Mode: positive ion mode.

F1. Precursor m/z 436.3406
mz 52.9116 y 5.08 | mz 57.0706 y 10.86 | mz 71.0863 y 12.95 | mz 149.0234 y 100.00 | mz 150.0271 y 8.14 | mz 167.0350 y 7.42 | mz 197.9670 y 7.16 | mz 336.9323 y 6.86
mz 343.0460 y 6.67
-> C26H46NO4+; most likely C26H42O4 as [M+NH4]+. No structure assigned. Class: Benzene and substituted derivatives. (p = 0.90). Observed at 0.2 min.
Ranked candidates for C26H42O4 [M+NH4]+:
  Dinonyl phthalate, CCCCCCCCCOC(=O)c1ccccc1C(=O)OCCCCCCCCC 0.11
  Octyl decyl phthalate, CCCCCCCCCCOC(=O)c1ccccc1C(=O)OCCCCCCCC 0.05
  1-O-heptyl 2-O-undecyl benzene-1,2-dicarboxylate, CCCCCCCCCCCOC(=O)c1ccccc1C(=O)OCCCCCCC 0.04
  bis(2-ethylheptyl) benzene-1,2-dicarboxylate, CCCCCC(CC)COC(=O)c1ccccc1C(=O)OCC(CC)CCCCC 0.03
  something else 0.77
Peak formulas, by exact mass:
  57.0706 = C4H9+
  71.0863 = C5H11+
  149.0234 = C8H5O3+
  167.0350 = C8H7O4+

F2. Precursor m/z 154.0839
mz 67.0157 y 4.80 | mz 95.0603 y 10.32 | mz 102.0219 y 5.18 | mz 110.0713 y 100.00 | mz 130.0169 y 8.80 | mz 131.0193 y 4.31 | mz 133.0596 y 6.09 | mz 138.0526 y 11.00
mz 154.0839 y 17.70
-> C6H13NNaO2+; most likely C6H13NO2 as [M+Na]+. No structure assigned. This ion alone may not settle the call. (p = 0.92). Observed at 0.3 min.
Peak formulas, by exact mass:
  67.0157 = C2H4NaO+
  138.0526 = C5H9NNaO2+
  154.0839 = C6H13NNaO2+ (precursor)

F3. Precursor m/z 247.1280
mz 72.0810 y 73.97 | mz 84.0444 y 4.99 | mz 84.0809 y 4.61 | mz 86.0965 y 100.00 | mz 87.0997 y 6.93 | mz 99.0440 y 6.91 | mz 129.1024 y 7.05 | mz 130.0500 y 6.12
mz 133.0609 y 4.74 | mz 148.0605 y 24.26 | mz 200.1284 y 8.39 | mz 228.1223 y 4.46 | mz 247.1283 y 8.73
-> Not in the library, but it fragments like Leu-Glu (CC(C)CC(N)C(=O)NC(CCC(=O)O)C(=O)O) offset by -14.0157 = -CH2. Likely C10H18N2O5, observed as [M+H]+. The scaffold is a hypothesis. Observed at 0.4 min.
Peak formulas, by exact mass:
  72.0810 = C4H10N+
  84.0444 = C4H6NO+
  84.0809 = C5H10N+
  86.0965 = C5H12N+
  129.1024 = C6H13N2O+
  130.0500 = C5H8NO3+
  133.0609 = C4H9N2O3+
  148.0605 = C5H10NO4+
  247.1283 = C10H19N2O5+ (precursor)

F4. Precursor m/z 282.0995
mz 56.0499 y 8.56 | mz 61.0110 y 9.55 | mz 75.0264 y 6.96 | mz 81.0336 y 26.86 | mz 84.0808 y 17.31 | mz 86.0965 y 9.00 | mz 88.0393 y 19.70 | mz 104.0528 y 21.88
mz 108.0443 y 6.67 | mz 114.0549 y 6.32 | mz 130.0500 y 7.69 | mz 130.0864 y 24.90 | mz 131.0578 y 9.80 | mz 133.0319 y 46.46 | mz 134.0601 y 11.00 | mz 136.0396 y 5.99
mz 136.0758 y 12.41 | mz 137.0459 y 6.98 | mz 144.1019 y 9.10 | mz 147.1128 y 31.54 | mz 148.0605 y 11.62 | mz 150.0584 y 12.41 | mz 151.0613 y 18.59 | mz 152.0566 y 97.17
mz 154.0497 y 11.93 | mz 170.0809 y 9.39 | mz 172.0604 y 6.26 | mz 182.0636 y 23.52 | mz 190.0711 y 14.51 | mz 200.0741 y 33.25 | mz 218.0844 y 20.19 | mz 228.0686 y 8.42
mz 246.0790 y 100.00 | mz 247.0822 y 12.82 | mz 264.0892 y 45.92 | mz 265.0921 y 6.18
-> C10H20NO6S+; most likely C10H19NO6S as [M+H]+. No structure assigned. (p = 0.91). Observed at 0.4 min.
Ranked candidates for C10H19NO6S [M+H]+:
  CSCCC(NC(=O)C(O)CC(O)CO)C(=O)O (in silico) 0.08
  CSCCC(NCC(=O)C(O)C(O)CO)C(=O)O 0.05
  something else 0.87
Peak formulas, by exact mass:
  56.0499 = C3H6N+
  61.0110 = C2H5S+
  75.0264 = C3H7S+
  81.0336 = C5H5O+
  84.0808 = C5H10N+
  86.0965 = C5H12N+
  88.0393 = C3H6NO2+
  104.0528 = C4H10NS+
  108.0443 = C6H6NO+
  114.0549 = C5H8NO2+
  130.0500 = C5H8NO3+
  130.0864 = C6H12NO2+
  133.0319 = C5H9O2S+
  134.0601 = C8H8NO+
  136.0396 = C7H6NO2+
  136.0758 = C8H10NO+
  144.1019 = C7H14NO2+
  148.0605 = C5H10NO4+
  150.0584 = C5H12NO2S+
  151.0613 = C5H11O5+
  154.0497 = C7H8NO3+
  170.0809 = C8H12NO3+
  172.0604 = C7H10NO4+
  182.0636 = C9H12NOS+
  190.0711 = C7H12NO5+
  200.0741 = C9H14NO2S+
  218.0844 = C9H16NO3S+
  228.0686 = C10H14NO3S+
  246.0790 = C10H16NO4S+
  264.0892 = C10H18NO5S+

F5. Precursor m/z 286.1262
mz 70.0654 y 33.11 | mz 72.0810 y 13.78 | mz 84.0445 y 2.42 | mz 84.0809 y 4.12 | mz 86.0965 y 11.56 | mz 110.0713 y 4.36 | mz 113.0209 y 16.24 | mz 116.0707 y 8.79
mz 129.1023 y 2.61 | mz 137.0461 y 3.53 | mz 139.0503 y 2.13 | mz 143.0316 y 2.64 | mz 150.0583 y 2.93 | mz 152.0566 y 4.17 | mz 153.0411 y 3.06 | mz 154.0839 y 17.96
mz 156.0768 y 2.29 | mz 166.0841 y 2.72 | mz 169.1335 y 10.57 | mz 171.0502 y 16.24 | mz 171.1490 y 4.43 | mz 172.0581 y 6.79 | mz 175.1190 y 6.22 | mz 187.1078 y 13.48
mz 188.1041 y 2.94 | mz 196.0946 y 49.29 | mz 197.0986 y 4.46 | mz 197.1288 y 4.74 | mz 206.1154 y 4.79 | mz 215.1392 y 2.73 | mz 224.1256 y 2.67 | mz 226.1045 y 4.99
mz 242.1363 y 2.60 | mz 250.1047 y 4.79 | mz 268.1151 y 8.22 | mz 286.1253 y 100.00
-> The ion is C11H21NNaO6+. (p = 0.94). Observed at 0.5 min.
Peak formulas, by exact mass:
  70.0654 = C4H8N+
  72.0810 = C4H10N+
  84.0445 = C4H6NO+
  84.0809 = C5H10N+
  86.0965 = C5H12N+
  113.0209 = C3H6NaO3+
  116.0707 = C5H10NO2+
  143.0316 = C4H8NaO4+
  154.0839 = C6H13NNaO2+
  166.0841 = C7H13NNaO2+
  172.0581 = C5H11NNaO4+
  196.0946 = C8H15NNaO3+
  206.1154 = C10H17NNaO2+
  224.1256 = C10H19NNaO3+
  226.1045 = C9H17NNaO4+
  242.1363 = C10H21NNaO4+
  268.1151 = C11H19NNaO5+
  286.1253 = C11H21NNaO6+ (precursor)

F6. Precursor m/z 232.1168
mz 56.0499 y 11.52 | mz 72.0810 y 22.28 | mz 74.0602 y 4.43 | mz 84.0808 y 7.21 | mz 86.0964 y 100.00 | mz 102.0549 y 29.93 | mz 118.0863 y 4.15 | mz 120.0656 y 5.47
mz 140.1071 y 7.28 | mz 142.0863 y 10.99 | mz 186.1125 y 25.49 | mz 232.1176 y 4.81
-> C10H18NO5+; most likely C10H17NO5 as [M+H]+. No structure assigned. Class: Carboxylic acids and derivatives. (p = 0.99). Observed at 0.5 min.
Ranked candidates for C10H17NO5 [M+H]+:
  CCC(C)C(=O)C(=O)NC(C(=O)O)C(C)O (in silico) 0.09
  CC(C)CC(=O)C(=O)NC(C(=O)O)C(C)O (in silico) 0.03
  something else 0.88
Peak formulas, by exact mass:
  56.0499 = C3H6N+
  72.0810 = C4H10N+
  74.0602 = C3H8NO+
  84.0808 = C5H10N+
  86.0964 = C5H12N+
  102.0549 = C4H8NO2+
  118.0863 = C5H12NO2+
  120.0656 = C4H10NO3+
  140.1071 = C8H14NO+
  142.0863 = C7H12NO2+
  186.1125 = C9H16NO3+
  232.1176 = C10H18NO5+ (precursor)

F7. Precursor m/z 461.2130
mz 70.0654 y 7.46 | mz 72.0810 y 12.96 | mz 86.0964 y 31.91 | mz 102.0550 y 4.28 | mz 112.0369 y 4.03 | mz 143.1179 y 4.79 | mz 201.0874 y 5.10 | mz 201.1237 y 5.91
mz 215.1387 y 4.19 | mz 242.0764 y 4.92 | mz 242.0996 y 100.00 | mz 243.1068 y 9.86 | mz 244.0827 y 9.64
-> The ion is C18H34N2NaO10+. (p = 0.92). Observed at 0.7 min.
Peak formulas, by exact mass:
  70.0654 = C4H8N+
  72.0810 = C4H10N+
  86.0964 = C5H12N+
  102.0550 = C4H8NO2+
  112.0369 = C3H7NNaO2+
  143.1179 = C7H15N2O+
  215.1387 = C10H19N2O3+
  242.0996 = C9H17NNaO5+
  243.1068 = C8H19O8+
  244.0827 = C10H14NO6+

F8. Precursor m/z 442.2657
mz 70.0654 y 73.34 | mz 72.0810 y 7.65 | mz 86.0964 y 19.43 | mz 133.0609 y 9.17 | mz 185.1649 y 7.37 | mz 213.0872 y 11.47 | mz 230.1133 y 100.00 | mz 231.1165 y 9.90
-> C20H36N5O6+; most likely C20H35N5O6 as [M+H]+. No structure assigned. (p = 0.98). Observed at 0.8 min.
Ranked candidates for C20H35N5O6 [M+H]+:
  CC(C)CC(N)C(=O)NC(C(=O)N1CCCC1C(=O)NC(CC(N)=O)C(=O)O)C(C)C (in silico) 0.07
  CCC(C)C(N)C(=O)NC(C(=O)N1CCCC1C(=O)NC(CC(N)=O)C(=O)O)C(C)C (in silico) 0.04
  something else 0.89
Peak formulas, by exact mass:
  70.0654 = C4H8N+
  72.0810 = C4H10N+
  86.0964 = C5H12N+
  133.0609 = C4H9N2O3+
  185.1649 = C10H21N2O+
  213.0872 = C9H13N2O4+
  230.1133 = C9H16N3O4+

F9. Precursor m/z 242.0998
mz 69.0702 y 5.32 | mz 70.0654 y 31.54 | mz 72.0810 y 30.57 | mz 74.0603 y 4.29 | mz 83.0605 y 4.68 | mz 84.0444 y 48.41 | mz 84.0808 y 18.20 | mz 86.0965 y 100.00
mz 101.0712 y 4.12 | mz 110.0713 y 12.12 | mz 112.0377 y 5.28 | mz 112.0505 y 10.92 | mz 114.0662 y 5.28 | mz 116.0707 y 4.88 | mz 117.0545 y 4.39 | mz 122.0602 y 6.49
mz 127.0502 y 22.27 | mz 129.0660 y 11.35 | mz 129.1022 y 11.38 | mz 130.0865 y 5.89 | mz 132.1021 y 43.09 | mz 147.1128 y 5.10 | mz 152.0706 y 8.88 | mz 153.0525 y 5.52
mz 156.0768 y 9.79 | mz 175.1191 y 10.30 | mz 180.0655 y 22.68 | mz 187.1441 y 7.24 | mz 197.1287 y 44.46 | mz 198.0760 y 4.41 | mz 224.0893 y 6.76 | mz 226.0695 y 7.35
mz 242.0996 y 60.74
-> C9H17NNaO5+; most likely C9H17NO5 as [M+Na]+. No structure assigned. (p = 0.94). Observed at 0.8 min.
Ranked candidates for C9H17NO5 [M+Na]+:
  pantothenic acid, CC(C)(CO)C(O)C(=O)NCCC(=O)O 0.17
  something else 0.83
Peak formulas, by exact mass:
  69.0702 = C5H9+
  70.0654 = C4H8N+
  72.0810 = C4H10N+
  74.0603 = C3H8NO+
  84.0444 = C4H6NO+
  84.0808 = C5H10N+
  86.0965 = C5H12N+
  112.0377 = C3H7NNaO2+
  116.0707 = C5H10NO2+
  117.0545 = C5H9O3+
  122.0602 = C7H8NO+
  130.0865 = C6H12NO2+
  132.1021 = C6H14NO2+
  152.0706 = C8H10NO2+
  153.0525 = C6H10NaO3+
  224.0893 = C9H15NNaO4+
  226.0695 = C8H13NNaO5+
  242.0996 = C9H17NNaO5+ (precursor)

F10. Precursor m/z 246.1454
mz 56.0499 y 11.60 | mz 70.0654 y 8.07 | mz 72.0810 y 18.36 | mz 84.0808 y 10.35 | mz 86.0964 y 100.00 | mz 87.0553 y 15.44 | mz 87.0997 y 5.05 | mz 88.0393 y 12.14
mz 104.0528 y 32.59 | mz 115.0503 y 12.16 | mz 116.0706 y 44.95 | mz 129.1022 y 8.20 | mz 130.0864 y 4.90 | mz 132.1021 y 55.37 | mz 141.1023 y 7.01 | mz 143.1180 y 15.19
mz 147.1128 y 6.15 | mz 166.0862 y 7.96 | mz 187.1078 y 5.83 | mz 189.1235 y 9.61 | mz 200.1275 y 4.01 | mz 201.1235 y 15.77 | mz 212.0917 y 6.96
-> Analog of aspartylleucine (CC(C)CC(NC(=O)C(N)CC(=O)O)C(=O)O); mass difference -0.9840, +HN -O. Likely C10H19N3O4, observed as [M+H]+. Probably O replaced by NH (such as acid to amide); the site is not known. Treat the relationship as a lead only. Observed at 0.8 min.
Peak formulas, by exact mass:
  56.0499 = C3H6N+
  70.0654 = C4H8N+
  72.0810 = C4H10N+
  84.0808 = C5H10N+
  86.0964 = C5H12N+
  87.0553 = C3H7N2O+
  88.0393 = C3H6NO2+
  115.0503 = C4H7N2O2+
  116.0706 = C5H10NO2+
  129.1022 = C6H13N2O+
  132.1021 = C6H14NO2+
  141.1023 = C7H13N2O+
  143.1180 = C7H15N2O+
  166.0862 = C9H12NO2+
  187.1078 = C8H15N2O3+
  189.1235 = C8H17N2O3+
  201.1235 = C9H17N2O3+

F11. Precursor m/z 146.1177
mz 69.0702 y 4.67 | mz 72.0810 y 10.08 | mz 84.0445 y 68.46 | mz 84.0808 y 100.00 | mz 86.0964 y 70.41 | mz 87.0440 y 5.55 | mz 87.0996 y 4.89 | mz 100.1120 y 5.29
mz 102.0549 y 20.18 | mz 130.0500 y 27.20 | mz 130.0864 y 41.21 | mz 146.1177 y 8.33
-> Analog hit: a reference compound | CC(O)CNC(C)C(=O)O | [M+H]+ | delta -1.9793 | +CH2 -O. Formula C7H15NO2, [M+H]+. The scaffold is a hypothesis. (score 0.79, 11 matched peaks). Observed at 0.9 min.
Peak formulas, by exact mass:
  72.0810 = C4H10N+
  84.0445 = C4H6NO+
  84.0808 = C5H10N+
  86.0964 = C5H12N+
  100.1120 = C6H14N+
  102.0549 = C4H8NO2+
  130.0864 = C6H12NO2+
  146.1177 = C7H16NO2+ (precursor)

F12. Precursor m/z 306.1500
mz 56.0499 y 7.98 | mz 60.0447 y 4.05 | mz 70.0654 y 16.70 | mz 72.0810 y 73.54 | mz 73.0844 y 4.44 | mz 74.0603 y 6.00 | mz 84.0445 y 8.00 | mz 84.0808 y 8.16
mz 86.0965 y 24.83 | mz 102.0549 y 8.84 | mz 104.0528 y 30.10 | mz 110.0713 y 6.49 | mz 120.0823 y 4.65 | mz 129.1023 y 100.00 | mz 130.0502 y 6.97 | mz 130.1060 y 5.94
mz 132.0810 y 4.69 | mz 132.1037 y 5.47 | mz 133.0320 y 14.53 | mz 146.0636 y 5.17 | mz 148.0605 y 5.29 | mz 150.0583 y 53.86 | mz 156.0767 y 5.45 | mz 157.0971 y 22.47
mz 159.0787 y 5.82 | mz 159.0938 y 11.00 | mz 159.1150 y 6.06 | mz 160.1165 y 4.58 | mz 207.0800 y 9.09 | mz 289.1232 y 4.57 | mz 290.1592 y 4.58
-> C12H24N3O4S+; most likely C12H23N3O4S as [M+H]+. No structure assigned. Class: Carboxylic acids and derivatives. (p = 0.97). Observed at 1.0 min.
Ranked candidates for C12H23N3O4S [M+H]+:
  Val-Gly-Met, CSCCC(NC(=O)CNC(=O)C(N)C(C)C)C(=O)O 0.23
  Gly-Val-Met, CSCCC(NC(=O)C(NC(=O)CN)C(C)C)C(=O)O 0.10
  something else 0.67
Peak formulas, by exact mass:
  56.0499 = C3H6N+
  60.0447 = C2H6NO+
  70.0654 = C4H8N+
  72.0810 = C4H10N+
  74.0603 = C3H8NO+
  84.0445 = C4H6NO+
  84.0808 = C5H10N+
  86.0965 = C5H12N+
  102.0549 = C4H8NO2+
  104.0528 = C4H10NS+
  110.0713 = C5H8N3+
  129.1023 = C6H13N2O+
  130.0502 = C5H8NO3+
  132.0810 = C9H10N+
  133.0320 = C5H9O2S+
  146.0636 = C6H12NOS+
  148.0605 = C5H10NO4+
  150.0583 = C5H12NO2S+
  156.0767 = C6H10N3O2+
  157.0971 = C7H13N2O2+
  160.1165 = C8H18NS+
  207.0800 = C7H15N2O3S+
  289.1232 = C12H21N2O4S+

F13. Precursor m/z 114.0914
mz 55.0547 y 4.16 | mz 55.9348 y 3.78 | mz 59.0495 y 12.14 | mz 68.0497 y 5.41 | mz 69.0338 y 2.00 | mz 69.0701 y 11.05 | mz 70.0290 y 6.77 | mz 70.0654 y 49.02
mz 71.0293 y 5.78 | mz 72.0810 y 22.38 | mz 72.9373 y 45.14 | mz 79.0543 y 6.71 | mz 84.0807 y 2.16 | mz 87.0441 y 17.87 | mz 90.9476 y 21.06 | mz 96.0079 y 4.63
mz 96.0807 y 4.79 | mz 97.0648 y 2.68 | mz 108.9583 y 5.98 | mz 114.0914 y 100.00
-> The ion is C6H12NO+. (p = 1.00). Observed at 1.1 min.
Ranked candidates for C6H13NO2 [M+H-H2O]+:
  Aminocaproic acid, NCCCCCC(=O)O 0.13
  5-amino-3-methylpentanoic acid, CC(CCN)CC(=O)O 0.04
  something else 0.83
Peak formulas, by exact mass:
  55.0547 = C4H7+
  59.0495 = C3H7O+
  68.0497 = C4H6N+
  69.0338 = C4H5O+
  69.0701 = C5H9+
  70.0290 = C3H4NO+
  70.0654 = C4H8N+
  72.0810 = C4H10N+
  79.0543 = C6H7+
  84.0807 = C5H10N+
  96.0807 = C6H10N+
  97.0648 = C6H9O+
  114.0914 = C6H12NO+ (precursor)

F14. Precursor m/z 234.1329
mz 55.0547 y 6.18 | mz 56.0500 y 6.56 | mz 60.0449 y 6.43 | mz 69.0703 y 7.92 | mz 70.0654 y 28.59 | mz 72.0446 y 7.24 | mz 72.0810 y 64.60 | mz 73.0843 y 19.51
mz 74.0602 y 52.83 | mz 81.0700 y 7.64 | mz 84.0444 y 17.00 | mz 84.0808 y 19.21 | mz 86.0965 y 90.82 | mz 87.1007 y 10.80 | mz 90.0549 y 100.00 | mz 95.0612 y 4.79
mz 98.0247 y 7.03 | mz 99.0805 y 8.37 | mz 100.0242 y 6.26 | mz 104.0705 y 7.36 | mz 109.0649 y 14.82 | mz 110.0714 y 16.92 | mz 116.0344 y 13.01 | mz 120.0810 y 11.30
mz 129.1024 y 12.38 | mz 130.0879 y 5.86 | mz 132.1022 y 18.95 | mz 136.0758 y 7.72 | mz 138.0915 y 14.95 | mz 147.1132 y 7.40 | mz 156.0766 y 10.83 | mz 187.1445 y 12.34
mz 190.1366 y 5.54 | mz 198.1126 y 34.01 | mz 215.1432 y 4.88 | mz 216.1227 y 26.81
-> C10H20NO5+; most likely C10H19NO5 as [M+H]+. No structure assigned. Class: Carboxylic acids and derivatives. (p = 0.99). Observed at 1.2 min.
Peak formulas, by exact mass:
  55.0547 = C4H7+
  56.0500 = C3H6N+
  60.0449 = C2H6NO+
  69.0703 = C5H9+
  70.0654 = C4H8N+
  72.0446 = C3H6NO+
  72.0810 = C4H10N+
  74.0602 = C3H8NO+
  81.0700 = C6H9+
  84.0444 = C4H6NO+
  84.0808 = C5H10N+
  86.0965 = C5H12N+
  90.0549 = C3H8NO2+
  98.0247 = C4H4NO2+
  99.0805 = C6H11O+
  104.0705 = C4H10NO2+
  109.0649 = C7H9O+
  116.0344 = C4H6NO3+
  120.0810 = C8H10N+
  132.1022 = C6H14NO2+
  136.0758 = C8H10NO+
  138.0915 = C8H12NO+
  198.1126 = C10H16NO3+
  216.1227 = C10H18NO4+

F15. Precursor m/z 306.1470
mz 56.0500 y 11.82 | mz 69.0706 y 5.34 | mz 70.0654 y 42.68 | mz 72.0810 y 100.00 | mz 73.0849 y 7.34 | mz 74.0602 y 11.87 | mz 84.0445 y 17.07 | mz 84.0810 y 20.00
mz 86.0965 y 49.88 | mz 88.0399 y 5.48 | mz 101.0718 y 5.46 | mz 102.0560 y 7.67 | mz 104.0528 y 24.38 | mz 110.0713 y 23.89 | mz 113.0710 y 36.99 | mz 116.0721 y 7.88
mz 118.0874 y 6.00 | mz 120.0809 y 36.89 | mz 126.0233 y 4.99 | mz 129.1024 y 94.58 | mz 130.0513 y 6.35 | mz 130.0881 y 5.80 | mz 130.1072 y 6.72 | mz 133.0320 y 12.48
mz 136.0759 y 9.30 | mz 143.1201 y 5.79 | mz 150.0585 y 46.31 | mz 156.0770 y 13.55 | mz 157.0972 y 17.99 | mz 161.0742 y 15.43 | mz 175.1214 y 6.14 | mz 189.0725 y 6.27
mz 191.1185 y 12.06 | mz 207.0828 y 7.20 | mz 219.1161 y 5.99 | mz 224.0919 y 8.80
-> C12H24N3O4S+; most likely C12H23N3O4S as [M+H]+. No structure assigned. Class: Carboxylic acids and derivatives. (p = 0.98). Observed at 1.4 min.
Peak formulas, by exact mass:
  56.0500 = C3H6N+
  69.0706 = C5H9+
  70.0654 = C4H8N+
  72.0810 = C4H10N+
  74.0602 = C3H8NO+
  84.0445 = C4H6NO+
  84.0810 = C5H10N+
  86.0965 = C5H12N+
  88.0399 = C3H6NO2+
  101.0718 = C4H9N2O+
  102.0560 = C4H8NO2+
  104.0528 = C4H10NS+
  110.0713 = C5H8N3+
  113.0710 = C5H9N2O+
  118.0874 = C5H12NO2+
  120.0809 = C8H10N+
  129.1024 = C6H13N2O+
  133.0320 = C5H9O2S+
  136.0759 = C8H10NO+
  150.0585 = C5H12NO2S+
  156.0770 = C6H10N3O2+
  157.0972 = C7H13N2O2+
  161.0742 = C6H13N2OS+
  191.1185 = C11H15N2O+
  219.1161 = C9H19N2O2S+

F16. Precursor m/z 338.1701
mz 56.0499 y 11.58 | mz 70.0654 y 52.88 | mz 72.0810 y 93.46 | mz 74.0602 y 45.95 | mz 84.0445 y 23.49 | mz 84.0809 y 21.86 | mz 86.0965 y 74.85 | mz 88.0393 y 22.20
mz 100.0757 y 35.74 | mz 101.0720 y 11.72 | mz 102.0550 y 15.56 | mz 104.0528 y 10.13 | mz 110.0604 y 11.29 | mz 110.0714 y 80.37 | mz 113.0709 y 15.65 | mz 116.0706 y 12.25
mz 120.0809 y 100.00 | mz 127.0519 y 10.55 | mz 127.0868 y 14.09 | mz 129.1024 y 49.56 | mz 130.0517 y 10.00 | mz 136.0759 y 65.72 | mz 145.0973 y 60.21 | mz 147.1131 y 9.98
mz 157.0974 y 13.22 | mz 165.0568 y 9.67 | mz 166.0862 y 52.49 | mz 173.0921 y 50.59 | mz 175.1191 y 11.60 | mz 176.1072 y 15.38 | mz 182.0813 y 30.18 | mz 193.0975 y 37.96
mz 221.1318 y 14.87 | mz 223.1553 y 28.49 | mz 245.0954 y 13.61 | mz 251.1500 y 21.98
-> C16H24N3O5+; most likely C16H23N3O5 as [M+H]+. No structure assigned. (p = 0.97). Observed at 1.6 min.
Peak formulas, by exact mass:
  56.0499 = C3H6N+
  70.0654 = C4H8N+
  72.0810 = C4H10N+
  74.0602 = C3H8NO+
  84.0445 = C4H6NO+
  84.0809 = C5H10N+
  86.0965 = C5H12N+
  88.0393 = C3H6NO2+
  100.0757 = C5H10NO+
  101.0720 = C4H9N2O+
  102.0550 = C4H8NO2+
  110.0604 = C6H8NO+
  110.0714 = C5H8N3+
  113.0709 = C5H9N2O+
  116.0706 = C5H10NO2+
  120.0809 = C8H10N+
  127.0868 = C6H11N2O+
  129.1024 = C6H13N2O+
  130.0517 = C8H6N2+•
  136.0759 = C8H10NO+
  145.0973 = C6H13N2O2+
  147.1131 = C6H15N2O2+
  157.0974 = C7H13N2O2+
  166.0862 = C9H12NO2+
  173.0921 = C7H13N2O3+
  176.1072 = C11H14NO+
  182.0813 = C9H12NO3+
  193.0975 = C10H13N2O2+
  251.1500 = C14H21NO3+•

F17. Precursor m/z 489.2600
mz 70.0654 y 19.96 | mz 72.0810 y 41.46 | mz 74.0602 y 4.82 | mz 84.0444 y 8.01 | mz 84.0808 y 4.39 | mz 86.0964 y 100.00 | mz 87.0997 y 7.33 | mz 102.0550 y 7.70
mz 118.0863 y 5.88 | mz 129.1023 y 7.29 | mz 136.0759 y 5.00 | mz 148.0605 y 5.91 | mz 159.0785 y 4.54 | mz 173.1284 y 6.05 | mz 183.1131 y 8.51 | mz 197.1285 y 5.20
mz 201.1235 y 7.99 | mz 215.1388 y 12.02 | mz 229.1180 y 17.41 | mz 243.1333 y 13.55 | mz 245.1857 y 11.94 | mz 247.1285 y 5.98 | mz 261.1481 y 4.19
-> The ion is C21H37N4O9+. (p = 0.92). Observed at 1.8 min.
Peak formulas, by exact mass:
  70.0654 = C4H8N+
  72.0810 = C4H10N+
  74.0602 = C3H8NO+
  84.0444 = C4H6NO+
  84.0808 = C5H10N+
  86.0964 = C5H12N+
  102.0550 = C4H8NO2+
  118.0863 = C5H12NO2+
  129.1023 = C6H13N2O+
  136.0759 = C8H10NO+
  148.0605 = C5H10NO4+
  173.1284 = C8H17N2O2+
  183.1131 = C9H15N2O2+
  197.1285 = C10H17N2O2+
  201.1235 = C9H17N2O3+
  215.1388 = C10H19N2O3+
  229.1180 = C10H17N2O4+
  243.1333 = C11H19N2O4+
  245.1857 = C12H25N2O3+
  247.1285 = C10H19N2O5+
  261.1481 = C16H21O3+

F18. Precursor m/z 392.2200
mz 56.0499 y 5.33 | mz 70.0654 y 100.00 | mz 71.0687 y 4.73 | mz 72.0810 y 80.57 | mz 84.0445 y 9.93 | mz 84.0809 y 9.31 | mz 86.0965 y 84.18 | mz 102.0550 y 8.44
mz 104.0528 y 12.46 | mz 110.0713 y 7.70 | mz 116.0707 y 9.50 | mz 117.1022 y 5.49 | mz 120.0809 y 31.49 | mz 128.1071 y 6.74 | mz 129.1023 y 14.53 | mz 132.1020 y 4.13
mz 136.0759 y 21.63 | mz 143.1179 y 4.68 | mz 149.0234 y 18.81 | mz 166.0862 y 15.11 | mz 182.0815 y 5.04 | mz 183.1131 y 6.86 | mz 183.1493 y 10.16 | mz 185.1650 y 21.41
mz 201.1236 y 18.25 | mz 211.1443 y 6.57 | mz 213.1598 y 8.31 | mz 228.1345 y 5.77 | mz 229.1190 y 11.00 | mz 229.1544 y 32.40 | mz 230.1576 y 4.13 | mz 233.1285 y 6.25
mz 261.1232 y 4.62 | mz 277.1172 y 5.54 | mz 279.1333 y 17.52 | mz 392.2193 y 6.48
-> C20H30N3O5+; most likely C20H29N3O5 as [M+H]+. No structure assigned. (p = 0.94). Observed at 2.2 min.
Ranked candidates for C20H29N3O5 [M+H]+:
  Leu-Pro-Tyr, CC(C)CC(N)C(=O)N1CCCC1C(=O)NC(Cc1ccc(O)cc1)C(=O)O 0.06
  Ile-Pro-Tyr, CCC(C)C(N)C(=O)N1CCCC1C(=O)NC(Cc1ccc(O)cc1)C(=O)O 0.03
  Leu-Tyr-Pro, CC(C)CC(N)C(=O)NC(Cc1ccc(O)cc1)C(=O)N1CCCC1C(=O)O 0.03
  something else 0.88
Peak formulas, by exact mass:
  56.0499 = C3H6N+
  70.0654 = C4H8N+
  72.0810 = C4H10N+
  84.0445 = C4H6NO+
  84.0809 = C5H10N+
  86.0965 = C5H12N+
  102.0550 = C4H8NO2+
  110.0713 = C5H8N3+
  116.0707 = C5H10NO2+
  117.1022 = C5H13N2O+
  120.0809 = C8H10N+
  128.1071 = C7H14NO+
  129.1023 = C6H13N2O+
  132.1020 = C6H14NO2+
  136.0759 = C8H10NO+
  143.1179 = C7H15N2O+
  149.0234 = C8H5O3+
  166.0862 = C9H12NO2+
  182.0815 = C9H12NO3+
  183.1131 = C9H15N2O2+
  183.1493 = C10H19N2O+
  185.1650 = C10H21N2O+
  201.1236 = C9H17N2O3+
  211.1443 = C11H19N2O2+
  213.1598 = C11H21N2O2+
  228.1345 = C10H18N3O3+
  229.1190 = C10H17N2O4+
  229.1544 = C11H21N2O3+
  233.1285 = C13H17N2O2+
  261.1232 = C14H17N2O3+
  277.1172 = C14H17N2O4+
  279.1333 = C14H19N2O4+
  392.2193 = C20H30N3O5+ (precursor)

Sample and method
Organism: Mus musculus
Acquired on: Q Exactive
Study design: Atherosclerosis-prone Ldlr knockout mice on a high-fat diet were exposed to intermittent hypoxia and hypercapnia (modelling obstructive sleep apnea) or air. Feces were collected longitudinally over 6 weeks to compare gut metabolome changes between exposed and control mice.
Sample metadata: medium: high-fat diet; genotype: Ldlr knockout; health: healthy; material: feces; treatment: air (control); time: age 13 weeks; method: RPLC positive mode Q Exactive
Title: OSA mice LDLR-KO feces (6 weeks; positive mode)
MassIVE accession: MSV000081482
